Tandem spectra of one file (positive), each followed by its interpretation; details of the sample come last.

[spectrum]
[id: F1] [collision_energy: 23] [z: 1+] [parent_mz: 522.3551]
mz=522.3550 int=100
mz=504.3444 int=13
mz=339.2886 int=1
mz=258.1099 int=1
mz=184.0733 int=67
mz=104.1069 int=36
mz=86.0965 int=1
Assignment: [M+H]+ of LPC 18:1, C26H52NO7P (rule-based lipid annotation). Double-bond position and branching are not determined. Elutes at 4.9 min.
Fragment ions: 104.1069 = C5H14NO+ | 184.0733 = C5H15NO4P+ | 504.3444 = C26H51NO6P+ (loss of H2O) | 522.3550 = precursor

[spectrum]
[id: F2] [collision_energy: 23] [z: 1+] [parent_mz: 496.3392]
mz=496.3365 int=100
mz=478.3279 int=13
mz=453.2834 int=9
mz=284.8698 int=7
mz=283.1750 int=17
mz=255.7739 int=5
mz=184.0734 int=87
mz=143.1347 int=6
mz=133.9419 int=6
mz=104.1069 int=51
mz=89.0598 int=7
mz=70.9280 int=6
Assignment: Fragments are those of a lysophosphatidylcholine. Mass fits LPC 16:0, C24H50NO7P, as [M+H]+. Elutes at 5.0 min.
Fragment ions: 104.1069 = C5H14NO+ | 184.0734 = C5H15NO4P+ | 478.3279 = C24H49NO6P+ (loss of H2O) | 496.3365 = precursor

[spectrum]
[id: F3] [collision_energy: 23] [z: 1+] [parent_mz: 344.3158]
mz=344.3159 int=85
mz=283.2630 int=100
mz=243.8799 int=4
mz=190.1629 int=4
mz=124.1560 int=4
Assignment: Composition C20H42NO3+; not identified further. Class: Fatty Acyls. Confidence 0.99. Elutes at 5.0 min.
Fragment ions: 283.2630 = C18H35O2+ (loss of C2H7NO) | 344.3159 = precursor

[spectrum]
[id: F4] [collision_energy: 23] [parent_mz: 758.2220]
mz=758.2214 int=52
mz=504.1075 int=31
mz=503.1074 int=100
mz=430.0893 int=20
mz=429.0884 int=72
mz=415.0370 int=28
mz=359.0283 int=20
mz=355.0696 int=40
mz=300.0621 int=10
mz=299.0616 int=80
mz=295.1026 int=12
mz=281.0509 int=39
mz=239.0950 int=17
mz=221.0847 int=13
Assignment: Not annotated. Elutes at 5.0 min.

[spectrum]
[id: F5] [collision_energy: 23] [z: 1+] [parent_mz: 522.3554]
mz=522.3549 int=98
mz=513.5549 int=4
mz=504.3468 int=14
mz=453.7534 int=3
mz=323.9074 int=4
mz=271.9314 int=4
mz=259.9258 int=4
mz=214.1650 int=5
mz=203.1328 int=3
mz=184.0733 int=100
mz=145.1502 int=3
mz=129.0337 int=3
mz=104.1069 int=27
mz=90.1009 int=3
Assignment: LPC 18:1, C26H52NO7P, [M+H]+; lysophosphatidylcholine by its class-specific fragments. Elutes at 5.0 min.
Fragment ions: 104.1069 = C5H14NO+ | 184.0733 = C5H15NO4P+ | 522.3549 = precursor

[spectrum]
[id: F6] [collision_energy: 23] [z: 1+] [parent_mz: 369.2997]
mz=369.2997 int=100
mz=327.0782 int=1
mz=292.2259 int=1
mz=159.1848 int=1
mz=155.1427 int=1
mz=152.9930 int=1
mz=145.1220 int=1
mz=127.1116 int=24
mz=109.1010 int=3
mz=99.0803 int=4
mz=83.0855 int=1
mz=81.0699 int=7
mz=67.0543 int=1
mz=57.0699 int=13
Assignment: Composition C22H41O4+; not identified further. Class: Fatty Acyls. Confidence 1.00. Elutes at 5.1 min.
Fragment ions: 57.0699 = C4H9+ | 81.0699 = C6H9+ | 99.0803 = C6H11O+ | 109.1010 = C8H13+ | 127.1116 = C8H15O+ | 155.1427 = C10H19O+ | 369.2997 = precursor

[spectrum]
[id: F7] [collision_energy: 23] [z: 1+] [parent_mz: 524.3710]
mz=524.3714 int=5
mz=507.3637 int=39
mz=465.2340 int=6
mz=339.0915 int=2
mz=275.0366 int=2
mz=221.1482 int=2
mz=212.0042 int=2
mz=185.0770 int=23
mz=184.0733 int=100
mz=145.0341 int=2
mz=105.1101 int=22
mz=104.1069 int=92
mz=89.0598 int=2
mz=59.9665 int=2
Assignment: Level 3: LPC 18:0 | C26H54NO7P | [M+H]+. Elutes at 5.1 min.
Fragment ions: 104.1069 = C5H14NO+ | 184.0733 = C5H15NO4P+ | 524.3714 = precursor

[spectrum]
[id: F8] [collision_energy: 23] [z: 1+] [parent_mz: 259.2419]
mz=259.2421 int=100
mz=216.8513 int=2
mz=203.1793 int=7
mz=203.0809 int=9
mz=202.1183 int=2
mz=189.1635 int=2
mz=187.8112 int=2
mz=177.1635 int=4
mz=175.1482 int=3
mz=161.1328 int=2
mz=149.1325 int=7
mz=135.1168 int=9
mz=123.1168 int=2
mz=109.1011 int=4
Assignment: Composition C19H31+; not identified further. Confidence 1.00. Elutes at 5.1 min.
Fragment ions: 109.1011 = C8H13+ | 123.1168 = C9H15+ | 135.1168 = C10H15+ | 149.1325 = C11H17+ | 161.1328 = C12H17+ (loss of C7H14) | 175.1482 = C13H19+ (loss of C6H12) | 177.1635 = C13H21+ (loss of C6H10) | 189.1635 = C14H21+ (loss of C5H10) | 203.1793 = C15H23+ (loss of C4H8) | 259.2421 = precursor

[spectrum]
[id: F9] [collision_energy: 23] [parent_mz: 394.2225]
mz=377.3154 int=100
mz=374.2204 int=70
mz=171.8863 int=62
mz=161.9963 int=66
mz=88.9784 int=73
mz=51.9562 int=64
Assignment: No confident match or formula. Elutes at 5.3 min.

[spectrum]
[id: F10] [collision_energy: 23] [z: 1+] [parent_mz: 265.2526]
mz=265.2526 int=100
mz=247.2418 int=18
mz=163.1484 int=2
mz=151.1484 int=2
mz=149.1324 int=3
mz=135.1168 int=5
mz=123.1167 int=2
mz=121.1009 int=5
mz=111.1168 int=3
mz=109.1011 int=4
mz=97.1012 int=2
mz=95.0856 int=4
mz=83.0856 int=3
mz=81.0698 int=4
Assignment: Composition C18H33O+; not identified further. Class: Fatty Acyls. Confidence 1.00. Elutes at 5.4 min.
Fragment ions: 81.0698 = C6H9+ | 83.0856 = C6H11+ | 95.0856 = C7H11+ | 97.1012 = C7H13+ | 109.1011 = C8H13+ | 111.1168 = C8H15+ | 121.1009 = C9H13+ | 123.1167 = C9H15+ | 135.1168 = C10H15+ | 149.1324 = C11H17+ | 151.1484 = C11H19+ | 163.1484 = C12H19+ | 247.2418 = C18H31+ (loss of H2O) | 265.2526 = precursor

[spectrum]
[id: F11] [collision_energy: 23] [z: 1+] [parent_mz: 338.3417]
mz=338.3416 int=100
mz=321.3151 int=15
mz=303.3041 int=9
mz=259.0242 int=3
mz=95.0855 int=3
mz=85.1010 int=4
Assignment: Composition C22H44NO+; not identified further. Confidence 0.95. Elutes at 5.4 min.
Fragment ions: 85.1010 = C6H13+ | 95.0855 = C7H11+ | 303.3041 = C22H39+ (loss of H2O + NH3) | 321.3151 = C22H41O+ (loss of NH3) | 338.3416 = precursor

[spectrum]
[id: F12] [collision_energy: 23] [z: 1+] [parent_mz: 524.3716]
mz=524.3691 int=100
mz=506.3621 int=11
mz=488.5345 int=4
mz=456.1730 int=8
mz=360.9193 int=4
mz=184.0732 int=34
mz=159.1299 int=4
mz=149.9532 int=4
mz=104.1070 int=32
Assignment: Fragments are those of a lysophosphatidylcholine. Mass fits LPC 18:0, C26H54NO7P, as [M+H]+. Elutes at 5.5 min.
Fragment ions: 104.1070 = C5H14NO+ | 184.0732 = C5H15NO4P+ | 524.3691 = precursor

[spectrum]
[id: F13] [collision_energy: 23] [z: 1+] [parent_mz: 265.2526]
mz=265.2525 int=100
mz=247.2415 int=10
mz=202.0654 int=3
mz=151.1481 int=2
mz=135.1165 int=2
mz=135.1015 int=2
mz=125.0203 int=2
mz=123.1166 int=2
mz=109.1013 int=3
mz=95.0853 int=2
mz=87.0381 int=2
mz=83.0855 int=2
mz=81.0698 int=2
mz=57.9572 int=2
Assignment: Composition C18H33O+; not identified further. Confidence 1.00. Elutes at 5.6 min.
Fragment ions: 81.0698 = C6H9+ | 83.0855 = C6H11+ | 95.0853 = C7H11+ | 109.1013 = C8H13+ | 123.1166 = C9H15+ | 135.1165 = C10H15+ | 151.1481 = C11H19+ | 247.2415 = C18H31+ (loss of H2O) | 265.2525 = precursor

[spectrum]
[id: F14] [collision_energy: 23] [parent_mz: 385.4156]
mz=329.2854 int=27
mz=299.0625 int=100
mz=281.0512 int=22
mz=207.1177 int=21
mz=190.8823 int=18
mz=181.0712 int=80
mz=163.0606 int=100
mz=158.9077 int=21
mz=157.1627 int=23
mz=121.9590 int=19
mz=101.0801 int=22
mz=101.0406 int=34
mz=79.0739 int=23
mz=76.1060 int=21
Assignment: Unknown. Elutes at 5.6 min.

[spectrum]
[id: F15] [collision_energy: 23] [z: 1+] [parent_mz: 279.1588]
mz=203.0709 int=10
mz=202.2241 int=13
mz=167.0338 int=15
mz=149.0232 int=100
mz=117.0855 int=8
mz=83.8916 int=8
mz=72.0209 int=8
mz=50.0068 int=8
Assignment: Ion C16H23O4+, likely [M+H]+ of C16H22O4; structure open. Class: Benzene and substituted derivatives. Confidence 0.95. Elutes at 5.6 min.
Fragment ions: 149.0232 = C8H5O3+ | 167.0338 = C8H7O4+
Chance of each structure for C16H22O4 [M+H]+: Diisobutyl phthalate, CC(C)COC(=O)c1ccccc1C(=O)OCC(C)C, p=28% | Dibutyl phthalate, CCCCOC(=O)c1ccccc1C(=O)OCCCC, p=6% | other, p=66%

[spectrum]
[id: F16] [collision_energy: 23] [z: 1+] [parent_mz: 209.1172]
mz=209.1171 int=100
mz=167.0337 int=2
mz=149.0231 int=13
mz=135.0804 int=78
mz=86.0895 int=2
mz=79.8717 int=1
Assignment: Composition C12H17O3+; not identified further. Confidence 0.98. Elutes at 5.8 min.
Fragment ions: 135.0804 = C9H11O+ (loss of C3H6O2) | 209.1171 = precursor

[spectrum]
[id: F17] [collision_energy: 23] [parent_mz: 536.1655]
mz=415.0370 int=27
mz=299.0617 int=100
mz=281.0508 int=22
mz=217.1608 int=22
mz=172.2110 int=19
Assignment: No confident match or formula. Elutes at 5.8 min.

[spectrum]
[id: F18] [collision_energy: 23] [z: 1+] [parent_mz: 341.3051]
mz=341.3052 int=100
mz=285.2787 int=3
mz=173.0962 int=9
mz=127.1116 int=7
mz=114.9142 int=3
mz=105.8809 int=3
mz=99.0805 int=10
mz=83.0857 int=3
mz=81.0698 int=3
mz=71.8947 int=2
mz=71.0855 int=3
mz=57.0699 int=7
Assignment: Composition C21H41O3+; not identified further. Confidence 0.94. Elutes at 5.9 min.
Fragment ions: 57.0699 = C4H9+ | 71.0855 = C5H11+ | 81.0698 = C6H9+ | 83.0857 = C6H11+ | 99.0805 = C6H11O+ | 127.1116 = C8H15O+ | 285.2787 = C18H37O2+ (loss of C3H4O) | 341.3052 = precursor

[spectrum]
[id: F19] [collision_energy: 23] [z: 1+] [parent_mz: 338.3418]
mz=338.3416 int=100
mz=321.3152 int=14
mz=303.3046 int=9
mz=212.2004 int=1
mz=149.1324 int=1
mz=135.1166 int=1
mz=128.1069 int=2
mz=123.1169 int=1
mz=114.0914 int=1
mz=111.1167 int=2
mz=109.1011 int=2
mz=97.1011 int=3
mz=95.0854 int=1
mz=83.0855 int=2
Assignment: Ion C22H44NO+, likely [M+H]+ of C22H43NO; structure open. Class: Fatty Acyls. Confidence 1.00. Elutes at 5.9 min.
Fragment ions: 83.0855 = C6H11+ | 95.0854 = C7H11+ | 97.1011 = C7H13+ | 109.1011 = C8H13+ | 111.1167 = C8H15+ | 114.0914 = C6H12NO+ | 123.1169 = C9H15+ | 128.1069 = C7H14NO+ | 135.1166 = C10H15+ | 149.1324 = C11H17+ | 212.2004 = C13H26NO+ | 303.3046 = C22H39+ (loss of H2O + NH3) | 321.3152 = C22H41O+ (loss of NH3) | 338.3416 = precursor

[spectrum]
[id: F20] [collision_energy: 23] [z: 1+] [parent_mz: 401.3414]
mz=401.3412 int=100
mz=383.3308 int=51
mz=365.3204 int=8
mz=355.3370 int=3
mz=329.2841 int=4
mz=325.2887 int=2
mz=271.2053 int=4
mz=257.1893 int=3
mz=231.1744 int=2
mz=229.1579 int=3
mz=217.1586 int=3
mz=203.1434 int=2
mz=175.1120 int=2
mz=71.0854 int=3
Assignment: Composition C27H45O2+; not identified further. Class: Steroids and steroid derivatives. Confidence 1.00. Elutes at 5.9 min.
Fragment ions: 71.0854 = C5H11+ | 175.1120 = C12H15O+ | 217.1586 = C15H21O+ | 229.1579 = C16H21O+ | 257.1893 = C18H25O+ | 271.2053 = C19H27O+ | 325.2887 = C24H37+ (loss of C3H8O2) | 329.2841 = C23H37O+ (loss of C4H8O) | 365.3204 = C27H41+ (loss of 2 H2O) | 383.3308 = C27H43O+ (loss of H2O) | 401.3412 = precursor

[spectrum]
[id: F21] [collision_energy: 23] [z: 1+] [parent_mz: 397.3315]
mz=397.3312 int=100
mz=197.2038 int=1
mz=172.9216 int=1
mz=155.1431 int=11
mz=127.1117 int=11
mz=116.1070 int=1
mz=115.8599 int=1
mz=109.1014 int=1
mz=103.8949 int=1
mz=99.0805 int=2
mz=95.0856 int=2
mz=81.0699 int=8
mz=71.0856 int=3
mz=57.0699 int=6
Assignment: Composition C24H45O4+; not identified further. Possibly formed in the source. Confidence 0.99. Elutes at 6.0 min.
Fragment ions: 57.0699 = C4H9+ | 71.0856 = C5H11+ | 81.0699 = C6H9+ | 95.0856 = C7H11+ | 99.0805 = C6H11O+ | 109.1014 = C8H13+ | 127.1117 = C8H15O+ | 155.1431 = C10H19O+ | 397.3312 = precursor

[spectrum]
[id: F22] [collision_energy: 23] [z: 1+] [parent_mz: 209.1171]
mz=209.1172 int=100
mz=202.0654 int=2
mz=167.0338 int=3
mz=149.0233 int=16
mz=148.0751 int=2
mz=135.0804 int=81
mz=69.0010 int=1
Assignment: Composition C12H17O3+; not identified further. Confidence 0.99. Elutes at 6.0 min.
Fragment ions: 135.0804 = C9H11O+ (loss of C3H6O2) | 209.1172 = precursor

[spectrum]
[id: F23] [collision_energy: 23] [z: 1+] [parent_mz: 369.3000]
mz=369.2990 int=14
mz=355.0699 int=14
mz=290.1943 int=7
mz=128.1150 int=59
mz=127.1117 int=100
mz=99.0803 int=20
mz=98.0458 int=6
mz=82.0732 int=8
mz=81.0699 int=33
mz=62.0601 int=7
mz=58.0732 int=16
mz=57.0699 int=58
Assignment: Composition C22H41O4+; not identified further. Class: Fatty Acyls. Possibly formed in the source. Confidence 0.96. Elutes at 6.1 min.
Fragment ions: 57.0699 = C4H9+ | 81.0699 = C6H9+ | 99.0803 = C6H11O+ | 127.1117 = C8H15O+ | 369.2990 = precursor

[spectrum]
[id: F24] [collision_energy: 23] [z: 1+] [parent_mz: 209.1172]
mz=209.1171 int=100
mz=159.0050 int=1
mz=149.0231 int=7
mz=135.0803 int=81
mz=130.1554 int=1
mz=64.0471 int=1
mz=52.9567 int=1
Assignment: Composition C12H17O3+; not identified further. Confidence 0.95. Elutes at 6.2 min.
Fragment ions: 135.0803 = C9H11O+ (loss of C3H6O2) | 209.1171 = precursor

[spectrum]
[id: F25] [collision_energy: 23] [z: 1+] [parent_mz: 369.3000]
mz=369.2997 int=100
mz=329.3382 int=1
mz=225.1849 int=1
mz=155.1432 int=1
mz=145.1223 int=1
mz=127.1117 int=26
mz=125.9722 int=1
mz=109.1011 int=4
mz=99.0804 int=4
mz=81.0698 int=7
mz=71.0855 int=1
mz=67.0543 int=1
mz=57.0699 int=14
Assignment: Composition C22H41O4+; not identified further. Class: Fatty Acyls. Possibly formed in the source. Confidence 1.00. Elutes at 6.3 min.
Fragment ions: 57.0699 = C4H9+ | 67.0543 = C5H7+ | 81.0698 = C6H9+ | 99.0804 = C6H11O+ | 109.1011 = C8H13+ | 127.1117 = C8H15O+ | 155.1432 = C10H19O+ | 369.2997 = precursor

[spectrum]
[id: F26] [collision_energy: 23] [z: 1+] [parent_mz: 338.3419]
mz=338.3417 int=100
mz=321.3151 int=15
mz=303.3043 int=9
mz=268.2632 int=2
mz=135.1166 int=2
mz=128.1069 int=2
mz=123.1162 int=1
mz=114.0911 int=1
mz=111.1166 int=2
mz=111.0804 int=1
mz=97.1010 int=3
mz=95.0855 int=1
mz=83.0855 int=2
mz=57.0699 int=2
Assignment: Ion C22H44NO+, likely [M+H]+ of C22H43NO; structure open. Class: Fatty Acyls. Confidence 0.99. Elutes at 6.3 min.
Fragment ions: 57.0699 = C4H9+ | 83.0855 = C6H11+ | 95.0855 = C7H11+ | 97.1010 = C7H13+ | 111.0804 = C7H11O+ | 111.1166 = C8H15+ | 114.0911 = C6H12NO+ | 123.1162 = C9H15+ | 128.1069 = C7H14NO+ | 135.1166 = C10H15+ | 268.2632 = C17H34NO+ (loss of C5H10) | 303.3043 = C22H39+ (loss of H2O + NH3) | 321.3151 = C22H41O+ (loss of NH3) | 338.3417 = precursor

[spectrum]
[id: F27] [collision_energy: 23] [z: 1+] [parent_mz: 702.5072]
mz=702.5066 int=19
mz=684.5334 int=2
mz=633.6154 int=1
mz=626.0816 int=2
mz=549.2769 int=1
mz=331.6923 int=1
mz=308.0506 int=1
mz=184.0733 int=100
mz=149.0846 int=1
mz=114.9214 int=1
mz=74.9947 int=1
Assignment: Fragments are those of a phosphatidylcholine. Mass fits PC 30:2, C38H72NO8P, as [M+H]+. Elutes at 6.4 min.
Fragment ions: 184.0733 = C5H15NO4P+ | 702.5066 = precursor

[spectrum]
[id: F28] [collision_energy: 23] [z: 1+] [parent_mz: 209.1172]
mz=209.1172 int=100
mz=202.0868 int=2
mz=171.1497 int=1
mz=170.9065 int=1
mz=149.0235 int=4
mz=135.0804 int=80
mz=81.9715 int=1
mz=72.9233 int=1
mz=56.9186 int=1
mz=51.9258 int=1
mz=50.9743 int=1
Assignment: Composition C12H17O3+; not identified further. Confidence 0.96. Elutes at 6.4 min.
Fragment ions: 135.0804 = C9H11O+ (loss of C3H6O2) | 209.1172 = precursor

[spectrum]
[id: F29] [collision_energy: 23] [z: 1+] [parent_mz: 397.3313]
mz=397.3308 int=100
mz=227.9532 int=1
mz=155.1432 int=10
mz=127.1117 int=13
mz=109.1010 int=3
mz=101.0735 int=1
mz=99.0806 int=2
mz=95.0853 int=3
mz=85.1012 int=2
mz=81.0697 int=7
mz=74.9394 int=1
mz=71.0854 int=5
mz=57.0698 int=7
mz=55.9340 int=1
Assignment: Composition C24H45O4+; not identified further. Possibly formed in the source. Confidence 0.99. Elutes at 6.4 min.
Fragment ions: 57.0698 = C4H9+ | 71.0854 = C5H11+ | 81.0697 = C6H9+ | 85.1012 = C6H13+ | 95.0853 = C7H11+ | 99.0806 = C6H11O+ | 109.1010 = C8H13+ | 127.1117 = C8H15O+ | 155.1432 = C10H19O+ | 397.3308 = precursor

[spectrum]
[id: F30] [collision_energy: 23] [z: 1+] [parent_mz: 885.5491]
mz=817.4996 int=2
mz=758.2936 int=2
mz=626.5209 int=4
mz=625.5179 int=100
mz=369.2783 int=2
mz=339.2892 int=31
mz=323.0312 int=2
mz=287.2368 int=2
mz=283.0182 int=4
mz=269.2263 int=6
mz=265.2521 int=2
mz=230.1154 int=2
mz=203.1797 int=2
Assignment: Ion C47H82O13P+, likely [M+H]+ of C47H81O13P; structure open. Class: Glycerophospholipids. Confidence 0.98. Elutes at 6.5 min.
Fragment ions: 269.2263 = C20H29+ | 339.2892 = C21H39O3+

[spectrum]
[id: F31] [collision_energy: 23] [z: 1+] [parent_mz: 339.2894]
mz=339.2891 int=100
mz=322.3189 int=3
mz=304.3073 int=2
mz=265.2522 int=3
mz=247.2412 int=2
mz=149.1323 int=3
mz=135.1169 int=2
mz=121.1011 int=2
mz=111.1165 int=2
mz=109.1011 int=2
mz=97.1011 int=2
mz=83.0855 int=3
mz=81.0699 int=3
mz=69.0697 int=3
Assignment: Composition C21H39O3+; not identified further. Class: Glycerolipids. Confidence 1.00. Elutes at 6.5 min.
Fragment ions: 69.0697 = C5H9+ | 81.0699 = C6H9+ | 83.0855 = C6H11+ | 97.1011 = C7H13+ | 109.1011 = C8H13+ | 111.1165 = C8H15+ | 121.1011 = C9H13+ | 135.1169 = C10H15+ | 149.1323 = C11H17+ | 247.2412 = C18H31+ (loss of C3H8O3) | 265.2522 = C18H33O+ (loss of C3H6O2) | 339.2891 = precursor

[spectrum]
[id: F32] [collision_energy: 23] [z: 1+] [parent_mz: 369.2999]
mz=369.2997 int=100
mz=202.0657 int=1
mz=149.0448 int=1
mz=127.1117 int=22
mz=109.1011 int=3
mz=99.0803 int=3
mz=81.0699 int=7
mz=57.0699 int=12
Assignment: Composition C22H41O4+; not identified further. Class: Fatty Acyls. Possibly formed in the source. Confidence 1.00. Elutes at 6.5 min.
Fragment ions: 57.0699 = C4H9+ | 81.0699 = C6H9+ | 99.0803 = C6H11O+ | 109.1011 = C8H13+ | 127.1117 = C8H15O+ | 369.2997 = precursor

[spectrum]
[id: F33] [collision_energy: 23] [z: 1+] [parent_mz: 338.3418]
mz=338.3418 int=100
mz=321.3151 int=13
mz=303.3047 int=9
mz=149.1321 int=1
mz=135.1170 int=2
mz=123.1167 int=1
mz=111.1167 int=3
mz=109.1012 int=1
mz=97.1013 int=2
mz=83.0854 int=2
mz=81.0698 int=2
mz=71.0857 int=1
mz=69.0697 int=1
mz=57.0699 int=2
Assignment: Ion C22H44NO+, likely [M+H]+ of C22H43NO; structure open. Class: Fatty Acyls. Confidence 0.97. Elutes at 6.5 min.
Fragment ions: 57.0699 = C4H9+ | 69.0697 = C5H9+ | 71.0857 = C5H11+ | 81.0698 = C6H9+ | 83.0854 = C6H11+ | 97.1013 = C7H13+ | 109.1012 = C8H13+ | 111.1167 = C8H15+ | 123.1167 = C9H15+ | 135.1170 = C10H15+ | 149.1321 = C11H17+ | 303.3047 = C22H39+ (loss of H2O + NH3) | 321.3151 = C22H41O+ (loss of NH3) | 338.3418 = precursor

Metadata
Species: Homo sapiens
Acquired on: Thermo Orbitrap Exploris 240
Study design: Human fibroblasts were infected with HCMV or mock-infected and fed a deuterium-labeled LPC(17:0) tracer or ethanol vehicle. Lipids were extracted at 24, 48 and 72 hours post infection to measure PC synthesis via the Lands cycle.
Sample: material: cultured fibroblast cells; strain: HFF-hTERT fibroblasts; time: 24 hours post infection; treatment: HCMV infection (TB40/E-GFP)
Title: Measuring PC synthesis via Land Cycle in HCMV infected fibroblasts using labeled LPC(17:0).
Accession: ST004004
